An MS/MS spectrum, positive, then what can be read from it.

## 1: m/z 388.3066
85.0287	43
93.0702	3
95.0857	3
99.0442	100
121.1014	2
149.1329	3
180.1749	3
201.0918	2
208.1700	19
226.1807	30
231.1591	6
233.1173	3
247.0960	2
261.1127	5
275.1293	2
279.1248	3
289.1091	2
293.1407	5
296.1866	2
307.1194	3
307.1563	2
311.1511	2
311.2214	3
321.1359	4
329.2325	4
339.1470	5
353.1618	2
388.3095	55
Lipid: CAR 14:0;O (C21H41NO5, [M+H]+). RT = 450 s.
Peaks:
- m/z 388.3095 precursor
- m/z 329.2325 C18H33O5+
- m/z 231.1591 C12H23O4+
- m/z 226.1807 C13H24NO2+
- m/z 208.1700 C13H22NO+
- m/z 99.0442 C5H7O2+
- m/z 85.0287 C4H5O2+

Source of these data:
Source given for the study: environmental samples
Mass spectrometer: Q Exactive
Extract: solid-phase extraction (PPL)
Material: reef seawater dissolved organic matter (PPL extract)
Setting: coral reef, Moorea
Dataset: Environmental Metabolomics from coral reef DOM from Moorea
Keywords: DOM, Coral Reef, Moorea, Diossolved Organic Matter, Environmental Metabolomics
